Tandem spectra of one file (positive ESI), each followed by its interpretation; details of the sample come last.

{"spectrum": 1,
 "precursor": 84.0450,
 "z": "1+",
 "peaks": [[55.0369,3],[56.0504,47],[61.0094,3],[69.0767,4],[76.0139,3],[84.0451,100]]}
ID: Unassigned. RT = 141 s CE 35.

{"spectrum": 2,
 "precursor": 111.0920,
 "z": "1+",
 "peaks": [[70.0659,18,"C4H8N+ (loss of C2H3N)"],[82.0532,6],[83.0611,13,"C4H7N2+ (loss of C2H4)"],[84.0340,4],[93.0455,7],[94.0659,4,"C6H8N+ (loss of NH3)"],[95.0612,5,"C5H7N2+ (loss of CH4)"],[96.0688,6],[111.0921,100,"C6H11N2+ (precursor)"]]}
ID: The ion is C6H11N2+. (p = 1.00). RT = 167 s CE 35.

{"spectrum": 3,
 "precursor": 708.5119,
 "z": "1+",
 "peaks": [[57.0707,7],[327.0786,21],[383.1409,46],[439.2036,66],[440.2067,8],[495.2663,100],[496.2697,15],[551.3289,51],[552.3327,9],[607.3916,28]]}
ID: Not annotated. RT = 165 s CE 35.

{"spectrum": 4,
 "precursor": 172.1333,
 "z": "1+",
 "peaks": [[67.0551,48,"C5H7+"],[70.0659,30,"C4H8N+"],[83.0862,8,"C6H11+ (loss of C3H7NO2)"],[95.0861,7,"C7H11+ (loss of C2H7NO2)"],[109.1017,100,"C8H13+ (loss of CH5NO2)"],[116.0710,35,"C5H10NO2+ (loss of C4H8)"],[119.0859,8,"C9H11+ (loss of 2 H2O + NH3)"],[125.1077,25],[126.0555,8],[155.1069,20,"C9H15O2+ (loss of NH3)"]]}
ID: The ion is C9H18NO2+. (p = 0.99). RT = 167 s CE 35.

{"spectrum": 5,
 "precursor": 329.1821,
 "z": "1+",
 "peaks": [[70.0659,100,"C4H8N+"],[72.0816,41,"C4H10N+"],[86.0971,32,"C5H12N+"],[116.0710,31,"C5H10NO2+"],[127.0870,62,"C6H11N2O+"],[155.0818,62,"C7H11N2O2+"],[169.1339,30,"C9H17N2O+"],[186.1241,21,"C8H16N3O2+"],[197.1288,23,"C10H17N2O2+"],[229.1551,22,"C11H21N2O3+"]]}
ID: C14H25N4O5+; most likely C14H24N4O5 as [M+H]+. No structure assigned. (p = 0.99). RT = 131 s CE 35.

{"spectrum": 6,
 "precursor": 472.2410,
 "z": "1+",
 "peaks": [[70.0659,100,"C4H8N+"],[72.0816,12,"C4H10N+"],[84.0815,9,"C5H10N+"],[86.0971,20,"C5H12N+"],[127.0869,22,"C6H11N2O+"],[129.1026,10,"C6H13N2O+"],[155.0817,36,"C7H11N2O2+"],[187.1080,20,"C8H15N2O3+"],[201.1236,14,"C9H17N2O3+"],[244.1294,79,"C10H18N3O4+"]]}
ID: The ion is C20H34N5O8+. (p = 0.95). RT = 132 s CE 35.

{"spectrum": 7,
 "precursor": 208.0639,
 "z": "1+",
 "peaks": [[70.0659,27,"C4H8N+"],[74.0608,31,"C3H8NO+"],[81.0706,34,"C6H9+"],[102.0377,34,"C4H8NS+"],[104.0712,39,"C4H10NO2+"],[120.0812,54],[148.0429,79,"C5H10NO2S+ (loss of C2H4O2)"],[149.0599,26],[162.0587,100,"C6H12NO2S+ (loss of CH2O2)"],[173.1327,29]]}
ID: C7H14NO4S+; most likely C7H13NO4S as [M+H]+. No structure assigned. (p = 0.95). RT = 155 s CE 35.
Ranked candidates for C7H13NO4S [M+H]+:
- 15% CC(CC(=O)O)NC(CS)C(=O)O (in silico)
- 4% 2-[[(1R)-1-carboxy-2-sulfanylethyl]amino]butanoic acid, CCC(NC(CS)C(=O)O)C(=O)O
- 81% none of these

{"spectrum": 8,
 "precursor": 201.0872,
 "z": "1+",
 "peaks": [[72.0816,9,"C4H10N+"],[84.0451,100,"C4H6NO+"],[86.0971,13,"C5H12N+"],[90.0556,78,"C3H8NO2+"],[110.0605,5,"C6H8NO+ (loss of C2H5NO3)"],[155.0817,33,"C7H11N2O2+ (loss of CH2O2)"],[155.1182,5],[173.1288,8],[183.0767,6,"C8H11N2O3+ (loss of H2O)"],[201.0872,22,"C8H13N2O4+ (precursor)"]]}
ID: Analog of Pyroglutamylvaline (CC(C)C(NC(=O)C1CCC(=O)N1)C(=O)O); mass difference -28.0313, -C2H4. Formula C8H12N2O4, [M+H]+. The link is tentative. RT = 132 s CE 35.

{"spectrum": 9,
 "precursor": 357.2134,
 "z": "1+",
 "peaks": [[70.0659,100,"C4H8N+"],[72.0815,22,"C4H10N+"],[86.0971,48,"C5H12N+"],[110.0717,20,"C5H8N3+"],[127.0869,19,"C6H11N2O+"],[147.0767,21,"C5H11N2O3+"],[155.0818,26,"C7H11N2O2+"],[183.1495,19,"C10H19N2O+"],[187.1080,39,"C8H15N2O3+"],[244.1295,53,"C10H18N3O4+"]]}
ID: C16H29N4O5+; most likely C16H28N4O5 as [M+H]+. No structure assigned. (p = 1.00). RT = 132 s CE 35.

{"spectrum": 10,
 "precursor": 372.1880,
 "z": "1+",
 "peaks": [[70.0659,100,"C4H8N+"],[84.0451,27,"C4H6NO+"],[86.0971,70,"C5H12N+"],[127.0869,66,"C6H11N2O+"],[132.1022,27,"C6H14NO2+"],[147.0766,24,"C5H11N2O3+"],[155.0817,72,"C7H11N2O2+"],[185.0560,37,"C7H9N2O4+"],[226.1190,30,"C10H16N3O3+"],[244.1294,23,"C10H18N3O4+"]]}
ID: C15H26N5O6+; most likely C15H25N5O6 as [M+H]+. No structure assigned. (p = 0.95). RT = 134 s CE 35.

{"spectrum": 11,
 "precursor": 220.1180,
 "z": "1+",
 "peaks": [[72.0816,74,"C4H10N+"],[74.0608,100,"C3H8NO+"],[84.0451,31,"C4H6NO+"],[86.0971,62,"C5H12N+"],[90.0556,56,"C3H8NO2+"],[120.0659,28,"C4H10NO3+"],[130.0502,23,"C5H8NO3+ (loss of C4H10O2)"],[173.1290,25],[174.1131,24,"C8H16NO3+ (loss of CH2O2)"],[220.1183,29,"C9H18NO5+ (precursor)"]]}
ID: C9H18NO5+; most likely C9H17NO5 as [M+H]+. No structure assigned. (p = 0.98). RT = 141 s CE 35.

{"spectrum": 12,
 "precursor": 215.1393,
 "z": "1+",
 "peaks": [[70.0659,100,"C4H8N+"],[71.0693,2],[72.0816,18,"C4H10N+"],[116.0710,33,"C5H10NO2+ (loss of C5H9NO)"],[152.0709,2],[169.0611,3],[169.1337,4],[172.0969,2],[197.0928,2],[215.1394,42,"C10H19N2O3+ (precursor)"]]}
ID: The ion is C10H19N2O3+. Class: Carboxylic acids and derivatives. (p = 1.00). RT = 137 s CE 35.

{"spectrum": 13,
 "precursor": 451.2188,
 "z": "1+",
 "peaks": [[70.0659,89,"C4H8N+"],[72.0816,6,"C4H10N+"],[86.0971,8,"C5H12N+"],[110.0718,7,"C5H8N3+"],[120.0812,22,"C8H10N+"],[162.0917,6,"C10H12NO+"],[199.1083,6,"C9H15N2O3+"],[207.1131,35,"C11H15N2O2+"],[217.1186,100,"C9H17N2O4+"],[218.1219,5]]}
ID: C21H31N4O7+; most likely C21H30N4O7 as [M+H]+. No structure assigned. Class: Polypeptides. (p = 0.97). RT = 130 s CE 35.
Ranked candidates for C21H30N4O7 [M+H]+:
- 22% CC(O)C(NC(=O)C1CCCN1C(=O)C(Cc1ccccc1)NC(=O)C(N)CO)C(=O)O (in silico)
- 78% none of these

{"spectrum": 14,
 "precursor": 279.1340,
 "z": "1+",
 "peaks": [[57.0707,12,"C4H9+"],[70.0659,18,"C4H8N+"],[86.0971,8,"C5H12N+"],[116.0710,67,"C5H10NO2+"],[120.0812,21,"C8H10N+"],[132.0657,10,"C5H10NO3+"],[136.0759,76,"C8H10NO+"],[149.0236,100,"C8H5O3+"],[205.1451,7],[279.1334,12,"C14H19N2O4+ (precursor)"]]}
ID: The ion is C14H19N2O4+. (p = 0.92). RT = 132 s CE 35.

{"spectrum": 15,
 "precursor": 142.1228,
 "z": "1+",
 "peaks": [[55.0552,67,"C4H7+ (loss of C4H9NO)"],[69.0707,53,"C5H9+ (loss of C3H7NO)"],[83.0863,98,"C6H11+ (loss of C2H5NO)"],[86.0608,54,"C4H8NO+ (loss of C4H8)"],[96.0814,71,"C6H10N+ (loss of C2H6O)"],[97.1018,100,"C7H13+ (loss of CH3NO)"],[100.1128,54,"C6H14N+ (loss of C2H2O)"],[124.0763,63],[125.0965,89,"C8H13O+ (loss of NH3)"],[142.1230,99,"C8H16NO+ (precursor)"]]}
ID: The ion is C8H16NO+. (p = 1.00). RT = 165 s CE 35.

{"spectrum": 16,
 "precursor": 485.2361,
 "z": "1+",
 "peaks": [[70.0659,100,"C4H8N+"],[86.0607,21,"C4H8NO+"],[86.0971,34,"C5H12N+"],[110.0718,34,"C5H8N3+"],[155.0817,27,"C7H11N2O2+"],[156.0770,52,"C6H10N3O2+"],[171.0767,29,"C7H11N2O3+"],[187.1080,82,"C8H15N2O3+"],[244.1296,22,"C10H18N3O4+"],[357.1771,48,"C15H25N4O6+"]]}
ID: C20H33N6O8+; most likely C20H32N6O8 as [M+H]+. No structure assigned. (p = 0.92). RT = 131 s CE 35.

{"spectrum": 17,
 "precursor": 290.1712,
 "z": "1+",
 "peaks": [[72.0816,77,"C4H10N+"],[74.0608,19,"C3H8NO+"],[86.0971,67,"C5H12N+"],[131.0818,30,"C5H11N2O2+"],[132.1021,17,"C6H14NO2+"],[143.1181,100,"C7H15N2O+"],[159.0766,19,"C6H11N2O3+"],[171.1130,16,"C8H15N2O2+"],[173.0925,14,"C7H13N2O3+"],[173.1288,40,"C8H17N2O2+"]]}
ID: C12H24N3O5+; most likely C12H23N3O5 as [M+H]+. No structure assigned. (p = 0.98). RT = 130 s CE 35.
Ranked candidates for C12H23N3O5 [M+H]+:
- 8% Gly-Thr-Ile, CCC(C)C(NC(=O)C(NC(=O)CN)C(C)O)C(=O)O
- 4% Ser-Ala-Ile, CCC(C)C(NC(=O)C(C)NC(=O)C(N)CO)C(=O)O
- 4% Gly-Ile-Thr, CCC(C)C(NC(=O)CN)C(=O)NC(C(=O)O)C(C)O
- 84% none of these

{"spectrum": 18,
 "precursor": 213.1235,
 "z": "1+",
 "peaks": [[70.0659,100,"C4H8N+"],[72.0815,10,"C4H10N+"],[90.0920,19,"C4H12NO+"],[110.0717,44],[116.0710,31,"C5H10NO2+ (loss of C5H7NO)"],[123.0114,19],[166.0978,18],[168.0693,10],[195.0764,10],[213.1235,55,"C10H17N2O3+ (precursor)"]]}
ID: C10H17N2O3+; most likely C10H16N2O3 as [M+H]+. No structure assigned. (p = 0.97). RT = 145 s CE 35.
Ranked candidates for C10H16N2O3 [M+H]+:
- 44% Pro-Pro, O=C(O)C1CCCN1C(=O)C1CCCN1
- 56% none of these

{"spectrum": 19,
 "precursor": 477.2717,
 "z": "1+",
 "peaks": [[70.0659,62,"C4H8N+"],[72.0815,45,"C4H10N+"],[86.0971,21,"C5H12N+"],[110.0717,13,"C5H8N3+"],[116.0710,55,"C5H10NO2+"],[136.0759,100,"C8H10NO+"],[171.1494,57,"C9H19N2O+"],[199.1444,42,"C10H19N2O2+"],[229.1548,17,"C11H21N2O3+"],[279.1342,51,"C14H19N2O4+"]]}
ID: C24H37N4O6+; most likely C24H36N4O6 as [M+H]+. No structure assigned. (p = 0.97). RT = 134 s CE 35.
Ranked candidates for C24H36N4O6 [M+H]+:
- 19% CC(C)C(N)C(=O)NC(C(=O)NC(Cc1ccc(O)cc1)C(=O)N1CCCC1C(=O)O)C(C)C (in silico)
- 81% none of these

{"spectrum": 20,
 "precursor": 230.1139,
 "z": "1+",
 "peaks": [[70.0659,40,"C4H8N+"],[72.0816,11,"C4H10N+"],[84.0451,11,"C4H6NO+"],[86.0971,15,"C5H12N+"],[115.0870,7,"C5H11N2O+"],[116.0711,22,"C5H10NO2+"],[159.0767,9,"C6H11N2O3+ (loss of C3H5NO)"],[183.1131,11],[184.1083,17,"C8H14N3O2+ (loss of CH2O2)"],[230.1138,100,"C9H16N3O4+ (precursor)"]]}
ID: C9H16N3O4+; most likely C9H15N3O4 as [M+H]+. No structure assigned. (p = 0.92). RT = 136 s CE 35.

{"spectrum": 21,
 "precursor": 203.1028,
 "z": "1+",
 "peaks": [[70.0659,100,"C4H8N+"],[84.0452,7,"C4H6NO+"],[86.0607,9,"C4H8NO+"],[86.0971,51,"C5H12N+"],[102.0920,7,"C5H12NO+"],[116.0711,6,"C5H10NO2+ (loss of C3H5NO2)"],[132.1022,13,"C6H14NO2+ (loss of C2HNO2)"],[156.1386,6],[158.1178,9],[203.1028,39,"C8H15N2O4+ (precursor)"]]}
ID: C8H15N2O4+; most likely C8H14N2O4 as [M+H]+. No structure assigned. (p = 0.95). RT = 153 s CE 35.

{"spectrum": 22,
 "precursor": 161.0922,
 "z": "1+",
 "peaks": [[72.0816,56,"C4H10N+ (loss of C2H3NO3)"],[74.0608,82,"C3H8NO+ (loss of C3H5NO2)"],[90.0556,56,"C3H8NO2+ (loss of C3H5NO)"],[98.0606,27,"C5H8NO+ (loss of CH5NO2)"],[102.0556,100,"C4H8NO2+ (loss of C2H5NO)"],[116.0711,34,"C5H10NO2+ (loss of CH3NO)"],[120.0660,89,"C4H10NO3+ (loss of C2H3N)"],[142.0863,24],[144.0658,33,"C6H10NO3+ (loss of NH3)"],[161.0923,22,"C6H13N2O3+ (precursor)"]]}
ID: The ion is C6H13N2O3+. (p = 1.00). RT = 144 s CE 35.

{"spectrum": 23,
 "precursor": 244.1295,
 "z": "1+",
 "peaks": [[70.0659,100,"C4H8N+"],[84.0450,17,"C4H6NO+"],[86.0971,15,"C5H12N+"],[127.0869,51,"C6H11N2O+"],[130.0501,15,"C5H8NO3+"],[147.0766,29,"C5H11N2O3+ (loss of C5H7NO)"],[155.0817,18,"C7H11N2O2+ (loss of C3H7NO2)"],[187.1080,18,"C8H15N2O3+ (loss of C2H3NO)"],[227.1027,13,"C10H15N2O4+ (loss of NH3)"],[244.1295,27,"C10H18N3O4+ (precursor)"]]}
ID: The ion is C10H18N3O4+. Class: Carboxylic acids and derivatives. (p = 1.00). RT = 139 s CE 35.

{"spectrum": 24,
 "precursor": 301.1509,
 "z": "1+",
 "peaks": [[70.0659,87,"C4H8N+"],[72.0815,20,"C4H10N+"],[86.0971,43,"C5H12N+"],[102.0919,23,"C5H12NO+"],[116.0711,16,"C5H10NO2+"],[127.0869,100,"C6H11N2O+"],[132.0658,24,"C5H10NO3+"],[143.1181,23,"C7H15N2O+"],[155.0817,74,"C7H11N2O2+"],[244.1295,16,"C10H18N3O4+ (loss of C2H3NO)"]]}
ID: C12H21N4O5+; most likely C12H20N4O5 as [M+H]+. No structure assigned. (p = 0.99). RT = 131 s CE 35.

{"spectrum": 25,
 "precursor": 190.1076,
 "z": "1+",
 "peaks": [[72.0816,48,"C4H10N+"],[74.0608,26,"C3H8NO+"],[86.0971,100,"C5H12N+"],[98.0606,22],[116.0711,47,"C5H10NO2+ (loss of C3H6O2)"],[118.0867,16,"C5H12NO2+ (loss of C3H4O2)"],[132.1023,22,"C6H14NO2+ (loss of C2H2O2)"],[143.1181,24],[144.1022,33,"C7H14NO2+ (loss of CH2O2)"],[190.1077,21,"C8H16NO4+ (precursor)"]]}
ID: Level 3: related to the [M+H]+ ion of Gly-Ile, CCC(C)C(NC(=O)CN)C(=O)O, with +O -HN (+0.9840 Da). Formula C8H15NO4, [M+H]+. Treat the relationship as a lead only. RT = 137 s CE 35.

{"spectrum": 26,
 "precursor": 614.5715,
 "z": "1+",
 "peaks": [[57.0708,38,"C4H9+"],[70.0659,100],[71.0863,36,"C5H11+"],[72.0815,25],[86.0971,23],[95.0861,31,"C7H11+"],[129.1027,23],[313.2738,88],[341.3053,83,"C21H41O3+"],[579.5350,47,"C37H71O4+ (loss of H2O + NH3)"]]}
ID: The ion is C37H76NO5+. (p = 1.00). RT = 143 s CE 35.

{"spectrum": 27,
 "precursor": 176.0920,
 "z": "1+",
 "peaks": [[72.0816,18,"C4H10N+"],[84.0451,12,"C4H6NO+ (loss of C3H8O3)"],[85.0291,4,"C4H5O2+ (loss of C3H9NO2)"],[112.0762,100,"C6H10NO+ (loss of CH2O2 + H2O)"],[118.0867,6,"C5H12NO2+ (loss of C2H2O2)"],[129.1026,7],[130.0325,6],[130.0866,88,"C6H12NO2+ (loss of CH2O2)"],[158.0815,36,"C7H12NO3+ (loss of H2O)"],[176.0920,56,"C7H14NO4+ (precursor)"]]}
ID: The ion is C7H14NO4+. Class: Carboxylic acids and derivatives. (p = 1.00). RT = 138 s CE 35.

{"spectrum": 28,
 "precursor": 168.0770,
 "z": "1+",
 "peaks": [[70.0659,5,"C4H8N+ (loss of C3H2N2O2)"],[83.0613,3],[95.0610,52,"C5H7N2+ (loss of C2H3NO2)"],[97.0766,7,"C5H9N2+ (loss of C2HNO2)"],[107.0609,18,"C6H7N2+ (loss of CH3NO2)"],[109.0640,6],[123.0922,3],[124.0873,100,"C6H10N3+ (loss of CO2)"],[139.0867,5],[168.0767,5,"C7H10N3O2+ (precursor)"]]}
ID: [M+H]+ of C7H9N3O2: Spinacine, O=C(O)C1Cc2[nH]cnc2CN1, or an isomer much like it. (p = 0.96). RT = 136 s CE 35.
Ranked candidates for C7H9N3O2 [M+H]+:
- 48% Spinacine, O=C(O)C1Cc2[nH]cnc2CN1
- 52% none of these

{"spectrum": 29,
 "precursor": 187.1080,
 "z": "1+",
 "peaks": [[70.0659,100,"C4H8N+"],[71.0693,2],[72.0816,1,"C4H10N+"],[76.0401,3],[84.0451,13,"C4H6NO+"],[116.0710,23,"C5H10NO2+ (loss of C3H5NO)"],[141.1024,1,"C7H13N2O+ (loss of CH2O2)"],[142.0867,2],[142.1230,3],[187.1080,31,"C8H15N2O3+ (precursor)"]]}
ID: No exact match. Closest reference: H-Pro-Val-OH, CC(C)C(NC(=O)C1CCCN1)C(=O)O ([M+H]+ 215.1390), shifted by -28.0313 (-C2H4). Formula C8H14N2O3, [M+H]+. The link is tentative. Possibly an in-source product of scan 23. RT = 137 s CE 35.

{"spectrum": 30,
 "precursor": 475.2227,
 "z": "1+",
 "peaks": [[70.0659,83,"C4H8N+"],[72.0815,10,"C4H10N+"],[84.0815,6,"C5H10N+"],[86.0971,24,"C5H12N+"],[129.1026,9,"C6H13N2O+"],[171.0766,22,"C7H11N2O3+"],[183.1494,6,"C10H19N2O+"],[201.1236,6,"C9H17N2O3+"],[219.0798,11],[229.1549,100,"C11H21N2O3+"]]}
ID: C20H35N4O7S+; most likely C20H34N4O7S as [M+H]+. No structure assigned. (p = 0.95). RT = 131 s CE 35.
Ranked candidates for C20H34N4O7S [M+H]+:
- 8% CCC(C)C(NC(=O)C1CCCN1C(=O)C(CCSC)NC(=O)C(N)CC(=O)O)C(=O)O (in silico)
- 4% CSCCC(NC(=O)C(N)CC(=O)O)C(=O)N1CCCC1C(=O)NC(CC(C)C)C(=O)O (in silico)
- 88% none of these

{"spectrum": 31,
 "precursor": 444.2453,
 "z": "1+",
 "peaks": [[70.0659,82,"C4H8N+"],[72.0815,12,"C4H10N+"],[84.0451,10,"C4H6NO+"],[86.0971,32,"C5H12N+"],[102.0555,11,"C4H8NO2+"],[130.0502,20,"C5H8NO3+"],[147.0766,52,"C5H11N2O3+"],[173.1288,18,"C8H17N2O2+"],[227.1028,11,"C10H15N2O4+"],[244.1295,100,"C10H18N3O4+"]]}
ID: C19H34N5O7+; most likely C19H33N5O7 as [M+H]+. No structure assigned. (p = 0.95). RT = 131 s CE 35.

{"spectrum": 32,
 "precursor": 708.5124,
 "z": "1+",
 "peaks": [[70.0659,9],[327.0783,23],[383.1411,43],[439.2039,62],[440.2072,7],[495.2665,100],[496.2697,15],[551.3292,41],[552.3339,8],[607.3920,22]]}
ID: No confident match or formula. RT = 144 s CE 35.

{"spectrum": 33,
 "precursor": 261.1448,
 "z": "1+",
 "peaks": [[70.0659,29,"C4H8N+"],[84.0451,18,"C4H6NO+"],[86.0971,100,"C5H12N+"],[130.0502,15,"C5H8NO3+"],[132.1022,11],[136.0760,9,"C8H10NO+"],[147.0766,11,"C5H11N2O3+"],[148.0606,20,"C5H10NO4+"],[167.0819,9],[197.1288,12]]}
ID: [M+H]+ of C11H20N2O5. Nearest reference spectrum Leu-Glu, CC(C)CC(N)C(=O)NC(CCC(=O)O)C(=O)O; the fit is partial, so an isomer is as likely. RT = 138 s CE 35.

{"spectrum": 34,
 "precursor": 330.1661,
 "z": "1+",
 "peaks": [[70.0659,100,"C4H8N+"],[72.0816,46,"C4H10N+"],[84.0451,30,"C4H6NO+"],[86.0971,64,"C5H12N+"],[106.0504,46,"C3H8NO3+"],[120.0659,29,"C4H10NO3+"],[127.0869,50,"C6H11N2O+"],[155.0818,47,"C7H11N2O2+"],[183.1132,26,"C9H15N2O2+"],[197.1288,47,"C10H17N2O2+"]]}
ID: Tentative composition C14H24N3O6+. (p = 0.77). RT = 132 s CE 35.

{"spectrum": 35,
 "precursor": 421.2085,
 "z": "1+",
 "peaks": [[70.0659,91,"C4H8N+"],[72.0815,8,"C4H10N+"],[86.0971,15,"C5H12N+"],[110.0718,6,"C5H8N3+"],[116.0711,4],[120.0812,24,"C8H10N+"],[177.1025,17,"C10H13N2O+"],[199.1081,7,"C9H15N2O3+"],[217.1186,100,"C9H17N2O4+"],[376.2595,9]]}
ID: C20H29N4O6+; most likely C20H28N4O6 as [M+H]+. No structure assigned. (p = 0.98). RT = 132 s CE 35.
Ranked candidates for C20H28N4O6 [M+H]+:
- 20% CC(O)C(NC(=O)C1CCCN1C(=O)C(Cc1ccccc1)NC(=O)CN)C(=O)O (in silico)
- 80% none of these

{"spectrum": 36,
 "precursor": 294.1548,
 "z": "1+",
 "peaks": [[86.0971,40,"C5H12N+"],[88.0400,17,"C3H6NO2+"],[120.0812,74,"C8H10N+"],[132.1022,29,"C6H14NO2+"],[147.0765,19],[212.1284,28,"C11H18NO3+ (loss of CH6O4)"],[230.1389,100,"C11H20NO4+ (loss of CH2O2 + H2O)"],[248.1496,15,"C11H22NO5+ (loss of CH2O2)"],[258.1339,84,"C12H20NO5+ (loss of 2 H2O)"],[276.1447,96,"C12H22NO6+ (loss of H2O)"]]}
ID: C12H24NO7+; most likely C12H23NO7 as [M+H]+. No structure assigned. (p = 0.93). RT = 130 s CE 35.

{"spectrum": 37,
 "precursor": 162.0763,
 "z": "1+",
 "peaks": [[56.0503,8,"C3H6N+"],[72.0815,8,"C4H10N+ (loss of C2H2O4)"],[74.0608,71,"C3H8NO+ (loss of C3H4O3)"],[90.0556,11,"C3H8NO2+ (loss of C3H4O2)"],[98.0606,24,"C5H8NO+ (loss of CH2O2 + H2O)"],[102.0555,100,"C4H8NO2+ (loss of C2H4O2)"],[116.0710,19,"C5H10NO2+ (loss of CH2O2)"],[120.0659,84,"C4H10NO3+ (loss of C2H2O)"],[126.0551,7,"C6H8NO2+ (loss of 2 H2O)"],[144.0657,29,"C6H10NO3+ (loss of H2O)"]]}
ID: C6H12NO4+; most likely C6H11NO4 as [M+H]+. No structure assigned. (p = 0.98). RT = 142 s CE 35.
Ranked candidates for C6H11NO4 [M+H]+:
- 17% N-acetyl-threonine, CC(=O)NC(C(=O)O)C(C)O
- 83% none of these

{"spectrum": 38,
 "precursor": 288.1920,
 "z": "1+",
 "peaks": [[70.0660,32,"C4H8N+"],[72.0816,100,"C4H10N+"],[86.0971,32,"C5H12N+"],[110.0718,12,"C5H8N3+"],[127.0871,13,"C6H11N2O+"],[129.1028,15,"C6H13N2O+"],[143.1182,17,"C7H15N2O+"],[171.1494,58,"C9H19N2O+"],[189.1239,14,"C8H17N2O3+ (loss of C5H9NO)"],[199.1445,11,"C10H19N2O2+ (loss of C3H7NO2)"]]}
ID: C13H26N3O4+; most likely C13H25N3O4 as [M+H]+. No structure assigned. (p = 0.98). RT = 144 s CE 35.

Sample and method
Sample origin: Bacteroides fragilis
Mass spectrometer: Thermo Q-Exactive HF
Time: 24 h
Material: microbial cells
Treatment: 13C-labelled inulin tracer
Method: HILIC-HRMS
Strain: ATCC 25285
Data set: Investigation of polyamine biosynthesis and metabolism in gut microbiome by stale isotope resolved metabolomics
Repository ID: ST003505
